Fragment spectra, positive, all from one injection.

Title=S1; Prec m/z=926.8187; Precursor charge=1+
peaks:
203.179: I = 2 C15H23+
287.237: I = 2 C20H31O+
297.257: I = 3 C22H33+
313.273: I = 3 C19H37O3+
315.269: I = 6 C22H35O+
339.289: I = 4 C21H39O3+
577.519: I = 45 C37H69O4+
599.501: I = 2 C39H67O4+
603.534: I = 8 C39H71O4+
605.550: I = 24 C39H73O4+
625.517: I = 7 C41H69O4+
627.534: I = 35 C41H71O4+
629.547: I = 2
653.550: I = 39 C43H73O4+
891.781: I = 3 C59H103O5+ loss of H2O + NH3
909.792: I = 36 C59H105O6+ loss of NH3
923.872: I = 3
926.818: I = 100 precursor
Result: Lipid: TG 56:5 (C59H104O6, [M+NH4]+). Elutes at 10.6 min.

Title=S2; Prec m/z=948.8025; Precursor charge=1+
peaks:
203.179: I = 4 C15H23+
269.226: I = 3 C20H29+
287.237: I = 4 C20H31O+
313.272: I = 5
339.290: I = 5 C21H39O3+
599.504: I = 12 C39H67O4+
601.519: I = 28 C39H69O4+
603.534: I = 15 C39H71O4+
625.519: I = 16 C41H69O4+
627.534: I = 48 C41H71O4+
647.503: I = 2 C43H67O4+
649.518: I = 12 C43H69O4+
651.534: I = 8 C43H71O4+
675.535: I = 13 C45H71O4+
913.763: I = 2 C61H101O5+ loss of H2O + NH3
931.776: I = 23 C61H103O6+ loss of NH3
945.785: I = 4
948.802: I = 100 precursor
Result: [M+NH4]+ of TG 58:8, C61H102O6 (rule-based lipid annotation). Sum composition; the individual chains are not resolved. Elutes at 10.3 min.

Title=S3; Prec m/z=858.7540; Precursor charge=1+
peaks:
261.221: I = 1
263.237: I = 2 C18H31O+
337.271: I = 1
339.289: I = 1
537.486: I = 6 C34H65O4+
559.471: I = 5 C36H63O4+
561.488: I = 26 C36H65O4+
563.505: I = 10 C36H67O4+
573.486: I = 1 C37H65O4+
575.497: I = 1
585.486: I = 4 C38H65O4+
587.507: I = 1
599.504: I = 21 C39H67O4+
601.519: I = 3 C39H69O4+
823.720: I = 1 C54H95O5+ loss of H2O + NH3
840.808: I = 1
841.730: I = 10 C54H97O6+ loss of NH3
858.755: I = 100 precursor
Result: Lipid: TG 51:4 (C54H96O6, [M+NH4]+). Elutes at 10.1 min.

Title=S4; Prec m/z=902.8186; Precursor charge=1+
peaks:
575.503: I = 3 C37H67O4+
577.520: I = 3 C37H69O4+
579.534: I = 5 C37H71O4+
601.519: I = 37 C39H69O4+
603.535: I = 46 C39H71O4+
605.550: I = 29 C39H73O4+
629.548: I = 9 C41H73O4+
885.791: I = 7 C57H105O6+ loss of NH3
902.817: I = 100 precursor
Result: Level 3: TG 54:3 | C57H104O6 | [M+NH4]+. Elutes at 10.7 min.

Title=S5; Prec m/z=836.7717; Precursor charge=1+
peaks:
184.074: I = 14
327.232: I = 23 C22H31O2+
369.357: I = 2
535.481: I = 9
537.489: I = 21 C34H65O4+
549.487: I = 8 C35H65O4+
551.502: I = 11 C35H67O4+
563.507: I = 31 C36H67O4+
565.523: I = 18
577.517: I = 13 C37H69O4+
577.538: I = 3
577.560: I = 3
579.530: I = 8
591.525: I = 2
695.576: I = 70
836.765: I = 100 precursor
Result: Lipid: TG 49:1 (C52H98O6, [M+NH4]+). Elutes at 10.5 min.

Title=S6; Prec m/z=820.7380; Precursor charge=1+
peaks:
519.439: I = 3
521.454: I = 6
523.471: I = 35 C33H63O4+
547.471: I = 47 C35H63O4+
549.483: I = 13
551.497: I = 4
575.502: I = 34 C37H67O4+
577.517: I = 5 C37H69O4+
603.533: I = 3 C39H71O4+
820.738: I = 100 precursor
Result: Lipid: TG 48:2 (C51H94O6, [M+NH4]+). Only the total of carbons and double bonds is known. Elutes at 10.2 min.

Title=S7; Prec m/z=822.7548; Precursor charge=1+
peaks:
313.275: I = 3 C19H37O3+
521.458: I = 3 C33H61O4+
523.474: I = 20 C33H63O4+
549.489: I = 64 C35H65O4+
551.505: I = 34 C35H67O4+
577.520: I = 24 C37H69O4+
579.533: I = 4 C37H71O4+
607.561: I = 3
822.756: I = 100 precursor
Result: [M+NH4]+ of TG 48:1, C51H96O6 (rule-based lipid annotation). Elutes at 10.4 min.

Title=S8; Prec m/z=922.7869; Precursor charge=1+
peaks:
203.179: I = 3
269.226: I = 3
287.236: I = 4 C20H31O+
295.242: I = 4 C22H31+
313.257: I = 8
337.274: I = 5 C21H37O3+
339.289: I = 4 C21H39O3+
575.503: I = 88 C37H67O4+
577.515: I = 3
599.503: I = 3
601.518: I = 56 C39H69O4+
623.502: I = 17 C41H67O4+
625.519: I = 32 C41H69O4+
649.518: I = 30 C43H69O4+
887.747: I = 3
905.758: I = 32 C59H101O6+ loss of NH3
919.860: I = 4
922.785: I = 100 precursor
Result: Level 3: TG 56:7 | C59H100O6 | [M+NH4]+. Elutes at 10.2 min.

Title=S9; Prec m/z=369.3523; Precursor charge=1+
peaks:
95.087: I = 16
109.102: I = 17 C8H13+
119.086: I = 16 C9H11+
121.102: I = 15 C9H13+
133.102: I = 20 C10H13+
135.117: I = 36 C10H15+
147.117: I = 61 C11H15+
149.133: I = 24 C11H17+
161.133: I = 60 C12H17+
175.148: I = 27 C13H19+
189.164: I = 15 C14H21+
203.179: I = 14 C15H23+
215.179: I = 20 C16H23+
243.211: I = 19 C18H27+
257.226: I = 14 C19H29+
259.242: I = 17 C19H31+
287.273: I = 14 C21H35+ loss of C6H10
369.352: I = 100 precursor
Result: The ion is C27H45+. Class: Steroids and steroid derivatives. Elutes at 10.5 min.

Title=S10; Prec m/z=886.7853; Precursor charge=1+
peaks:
269.225: I = 2 C20H29+
287.238: I = 2 C20H31O+
313.272: I = 2
537.489: I = 3 C34H65O4+
565.519: I = 21 C36H69O4+
575.495: I = 2
577.514: I = 2
587.498: I = 3
589.519: I = 11 C38H69O4+
591.535: I = 5 C38H71O4+
599.503: I = 12 C39H67O4+
601.516: I = 3
612.606: I = 2
613.521: I = 8 C40H69O4+
627.533: I = 3 C41H71O4+
868.849: I = 4
869.759: I = 7 C56H101O6+ loss of NH3
886.785: I = 100 precursor
Result: [M+NH4]+ of TG 53:4, C56H100O6 (rule-based lipid annotation). Only the total of carbons and double bonds is known. Elutes at 10.4 min.

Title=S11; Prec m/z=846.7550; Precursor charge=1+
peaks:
243.211: I = 1
261.221: I = 2 C18H29O+
313.274: I = 3 C19H37O3+
547.473: I = 9 C35H63O4+
549.486: I = 19 C35H65O4+
551.503: I = 24 C35H67O4+
573.487: I = 44 C37H65O4+
575.503: I = 23 C37H67O4+
577.515: I = 4
601.520: I = 7 C39H69O4+
811.712: I = 1
829.729: I = 7 C53H97O6+ loss of NH3
846.754: I = 100 precursor
Result: [M+NH4]+ of TG 50:3, C53H96O6 (rule-based lipid annotation). Elutes at 10.2 min.

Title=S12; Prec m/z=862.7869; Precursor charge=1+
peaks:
263.237: I = 1
561.486: I = 12 C36H65O4+
563.502: I = 13 C36H67O4+
565.519: I = 37 C36H69O4+
575.503: I = 28 C37H67O4+
577.519: I = 5 C37H69O4+
589.519: I = 32 C38H69O4+
591.539: I = 2
603.535: I = 15 C39H71O4+
845.765: I = 1
862.787: I = 100 precursor
Result: Lipid: TG 51:2 (C54H100O6, [M+NH4]+). Elutes at 10.5 min.

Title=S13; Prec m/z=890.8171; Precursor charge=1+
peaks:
263.237: I = 1 C18H31O+
561.486: I = 2 C36H65O4+
565.521: I = 1 C36H69O4+
575.506: I = 6 C37H67O4+
577.519: I = 7 C37H69O4+
579.541: I = 1
589.522: I = 13 C38H69O4+
591.534: I = 14 C38H71O4+
592.579: I = 2
593.553: I = 19 C38H73O4+
603.535: I = 15 C39H71O4+
605.550: I = 2 C39H73O4+
617.553: I = 13 C40H73O4+
619.576: I = 1
633.587: I = 1
872.884: I = 1
873.809: I = 1
890.819: I = 100 precursor
Result: Lipid: TG 53:2 (C56H104O6, [M+NH4]+). Elutes at 10.8 min.

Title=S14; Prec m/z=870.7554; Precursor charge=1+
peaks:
163.148: I = 4
243.211: I = 9 C18H27+
261.221: I = 14 C18H29O+
263.237: I = 4 C18H31O+
313.274: I = 11 C19H37O3+
337.274: I = 10 C21H37O3+
571.471: I = 5 C37H63O4+
573.487: I = 69 C37H65O4+
575.502: I = 100 C37H67O4+
577.516: I = 4
597.487: I = 79 C39H65O4+
599.502: I = 15 C39H67O4+
835.718: I = 12 C55H95O5+ loss of H2O + NH3
853.729: I = 60 C55H97O6+ loss of NH3
867.993: I = 6
870.755: I = 93 precursor
Result: Lipid: TG 52:5 (C55H96O6, [M+NH4]+). Only the total of carbons and double bonds is known. Elutes at 10.1 min.

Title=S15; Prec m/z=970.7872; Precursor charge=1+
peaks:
203.179: I = 4 C15H23+
269.227: I = 4 C20H29+
287.237: I = 3 C20H31O+
295.243: I = 2 C22H31+
313.253: I = 3 C22H33O+
337.274: I = 10 C21H37O3+
339.289: I = 3 C21H39O3+
387.290: I = 2
623.503: I = 50 C41H67O4+
625.519: I = 14 C41H69O4+
647.502: I = 3 C43H67O4+
649.519: I = 52 C43H69O4+
651.536: I = 2
671.504: I = 2 C45H67O4+
673.519: I = 12 C45H69O4+
953.761: I = 19 C63H101O6+ loss of NH3
967.700: I = 4
970.786: I = 100 precursor
Result: Lipid: TG 60:11 (C63H100O6, [M+NH4]+). Only the total of carbons and double bonds is known. Elutes at 10.1 min.

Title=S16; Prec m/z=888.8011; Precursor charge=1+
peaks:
263.237: I = 1
565.516: I = 1
575.502: I = 9 C37H67O4+
577.518: I = 1
587.501: I = 2
589.519: I = 27 C38H69O4+
591.535: I = 29 C38H71O4+
601.519: I = 26 C39H69O4+
603.534: I = 3 C39H71O4+
615.535: I = 9 C40H71O4+
870.860: I = 3
871.776: I = 4 C56H103O6+ loss of NH3
885.989: I = 1
888.802: I = 100 precursor
Result: triacylglycerol; TG 53:3; C56H102O6; [M+NH4]+. Only the total of carbons and double bonds is known. Elutes at 10.6 min.

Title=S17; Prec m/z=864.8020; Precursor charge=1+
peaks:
535.475: I = 1
537.484: I = 1
549.487: I = 1 C35H65O4+
551.503: I = 3 C35H67O4+
563.505: I = 14 C36H67O4+
565.520: I = 28 C36H69O4+
577.519: I = 20 C37H69O4+
579.534: I = 3 C37H71O4+
591.533: I = 28 C38H71O4+
593.551: I = 3 C38H73O4+
605.549: I = 7 C39H73O4+
607.567: I = 2 C39H75O4+
619.543: I = 1
864.800: I = 100 precursor
Result: [M+NH4]+ of TG 51:1, C54H102O6 (rule-based lipid annotation). Elutes at 10.7 min.

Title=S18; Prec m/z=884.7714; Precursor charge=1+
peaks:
269.227: I = 1 C20H29+
295.241: I = 1 C22H31+
313.254: I = 1 C22H33O+
313.275: I = 1 C19H37O3+
537.488: I = 19 C34H65O4+
563.503: I = 11 C36H67O4+
565.518: I = 2 C36H69O4+
577.518: I = 5 C37H69O4+
585.487: I = 3 C38H65O4+
587.502: I = 4 C38H67O4+
599.508: I = 3
604.597: I = 1
611.502: I = 5 C40H67O4+
625.519: I = 5 C41H69O4+
627.533: I = 1 C41H71O4+
849.741: I = 1
867.738: I = 6
884.771: I = 100 precursor
Result: Level 3: TG 53:5 | C56H98O6 | [M+NH4]+. Elutes at 10.3 min.

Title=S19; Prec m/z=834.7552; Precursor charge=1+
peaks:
184.073: I = 3
263.236: I = 1
264.269: I = 1
533.454: I = 1
535.475: I = 6 C34H63O4+
537.485: I = 37
547.475: I = 3 C35H63O4+
549.488: I = 5 C35H65O4+
561.487: I = 34 C36H65O4+
563.502: I = 12 C36H67O4+
575.503: I = 29 C37H67O4+
577.521: I = 5 C37H69O4+
589.518: I = 1
817.731: I = 1
834.754: I = 100 precursor
Result: [M+NH4]+ of TG 49:2, C52H96O6 (rule-based lipid annotation). Elutes at 10.3 min.

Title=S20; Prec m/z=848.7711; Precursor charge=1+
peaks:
549.487: I = 5 C35H65O4+
551.503: I = 58 C35H67O4+
575.503: I = 100 C37H67O4+
577.518: I = 5 C37H69O4+
848.771: I = 66 precursor
Result: triacylglycerol; TG 50:2; C53H98O6; [M+NH4]+. Only the total of carbons and double bonds is known. Elutes at 10.4 min.

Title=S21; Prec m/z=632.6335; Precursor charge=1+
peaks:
252.268: I = 9 C17H34N+
264.269: I = 76 C18H34N+
282.280: I = 15 C18H36NO+
368.389: I = 3 C24H50NO+
602.623: I = 5 C41H80NO+ loss of CH2O
614.624: I = 17 C42H80NO+ loss of H2O
632.635: I = 100
Result: The ion is C42H82NO2+. Elutes at 10.5 min.

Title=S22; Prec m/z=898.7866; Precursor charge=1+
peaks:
203.179: I = 1 C15H23+
269.226: I = 1 C20H29+
287.237: I = 2 C20H31O+
295.243: I = 1
313.252: I = 2 C22H33O+
313.272: I = 3
339.289: I = 1 C21H39O3+
551.503: I = 32 C35H67O4+
577.518: I = 27 C37H69O4+
579.534: I = 1 C37H71O4+
599.502: I = 8 C39H67O4+
601.519: I = 5 C39H69O4+
625.519: I = 20 C41H69O4+
881.759: I = 10 C57H101O6+ loss of NH3
895.931: I = 1
898.785: I = 100 precursor
Result: Level 3: TG 54:5 | C57H100O6 | [M+NH4]+. Only the total of carbons and double bonds is known. Elutes at 10.4 min.

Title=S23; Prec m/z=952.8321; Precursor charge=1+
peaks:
297.260: I = 1
315.269: I = 3 C22H35O+
339.290: I = 1 C21H39O3+
601.519: I = 1 C39H69O4+
603.536: I = 28 C39H71O4+
605.550: I = 1
625.519: I = 1
627.536: I = 1
629.545: I = 1
631.565: I = 2 C41H75O4+
651.535: I = 11 C43H71O4+
653.551: I = 22 C43H73O4+
655.567: I = 9 C43H75O4+
679.566: I = 2 C45H75O4+
917.801: I = 2 C61H105O5+ loss of H2O + NH3
935.808: I = 21 C61H107O6+ loss of NH3
949.808: I = 1
952.834: I = 100 precursor
Result: [M+NH4]+ of TG 58:6, C61H106O6 (rule-based lipid annotation). Elutes at 10.6 min.

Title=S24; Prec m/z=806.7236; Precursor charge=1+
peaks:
184.075: I = 6
313.275: I = 3 C19H37O3+
507.441: I = 6 C32H59O4+
509.454: I = 7
521.458: I = 6 C33H61O4+
533.455: I = 14 C34H61O4+
535.473: I = 34 C34H63O4+
537.486: I = 2 C34H65O4+
537.505: I = 2
547.471: I = 12 C35H63O4+
549.489: I = 11 C35H65O4+
550.557: I = 2 C36H72NO2+
561.489: I = 6 C36H65O4+
563.502: I = 7 C36H67O4+
565.528: I = 3
575.498: I = 3
577.517: I = 8
806.723: I = 100 precursor
Result: Lipid: TG 47:2 (C50H92O6, [M+NH4]+). Elutes at 10.0 min.

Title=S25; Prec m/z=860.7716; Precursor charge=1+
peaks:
537.487: I = 2 C34H65O4+
559.469: I = 1
561.486: I = 24 C36H65O4+
563.503: I = 28 C36H67O4+
565.516: I = 4
573.487: I = 4 C37H65O4+
575.502: I = 12 C37H67O4+
577.515: I = 2
587.503: I = 12 C38H67O4+
589.521: I = 4 C38H69O4+
601.519: I = 18 C39H69O4+
603.541: I = 3
842.833: I = 3
843.740: I = 5
860.770: I = 100 precursor
Result: triacylglycerol; TG 51:3; C54H98O6; [M+NH4]+. Elutes at 10.3 min.

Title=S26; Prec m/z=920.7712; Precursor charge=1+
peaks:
203.179: I = 8 C15H23+
263.237: I = 4 C18H31O+
269.226: I = 10 C20H29+
287.237: I = 14 C20H31O+
337.274: I = 19 C21H37O3+
573.486: I = 4 C37H65O4+
597.488: I = 4 C39H65O4+
599.502: I = 100 C39H67O4+
601.517: I = 11 C39H69O4+
621.487: I = 7 C41H65O4+
623.502: I = 67 C41H67O4+
625.518: I = 9 C41H69O4+
885.731: I = 7 C59H97O5+ loss of H2O + NH3
903.743: I = 55 C59H99O6+ loss of NH3
917.849: I = 7
920.769: I = 99 precursor
Result: Level 3: TG 56:8 | C59H98O6 | [M+NH4]+. Elutes at 10.0 min.

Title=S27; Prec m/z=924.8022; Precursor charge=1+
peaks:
203.179: I = 3
263.236: I = 3
297.258: I = 5 C22H33+
313.273: I = 7 C19H37O3+
315.268: I = 12 C22H35O+
337.274: I = 5 C21H37O3+
371.294: I = 3 C25H39O2+
575.503: I = 79 C37H67O4+
577.516: I = 10
601.518: I = 5 C39H69O4+
603.534: I = 11 C39H71O4+
625.518: I = 14 C41H69O4+
627.534: I = 56 C41H71O4+
651.534: I = 77 C43H71O4+
889.763: I = 7 C59H101O5+ loss of H2O + NH3
907.774: I = 68 C59H103O6+ loss of NH3
921.863: I = 6
924.800: I = 100 precursor
Result: triacylglycerol; TG 56:6; C59H102O6; [M+NH4]+. Elutes at 10.4 min.

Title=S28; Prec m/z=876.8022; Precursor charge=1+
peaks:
263.237: I = 4 C18H31O+
575.504: I = 73 C37H67O4+
577.519: I = 92 C37H69O4+
579.534: I = 70 C37H71O4+
603.535: I = 100 C39H71O4+
859.776: I = 7 C55H103O6+ loss of NH3
874.022: I = 5
876.802: I = 78 precursor
Result: triacylglycerol; TG 52:2; C55H102O6; [M+NH4]+. Elutes at 10.6 min.

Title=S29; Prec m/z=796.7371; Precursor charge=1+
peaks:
495.442: I = 9 C31H59O4+
523.471: I = 82 C33H63O4+
537.491: I = 4
551.503: I = 35 C35H67O4+
579.536: I = 5 C37H71O4+
796.737: I = 100 precursor
Result: triacylglycerol; TG 46:0; C49H94O6; [M+NH4]+. Elutes at 10.3 min.

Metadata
Species named by the depositors: Homo sapiens/Rattus norvegicus
Study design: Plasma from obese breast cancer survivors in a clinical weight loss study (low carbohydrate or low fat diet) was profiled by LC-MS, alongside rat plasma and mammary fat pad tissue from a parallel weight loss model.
Method: QTOF positive mode
Data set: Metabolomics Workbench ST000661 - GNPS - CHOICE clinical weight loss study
Keywords: Metabolomics Workbench, ST000661, MS analysis
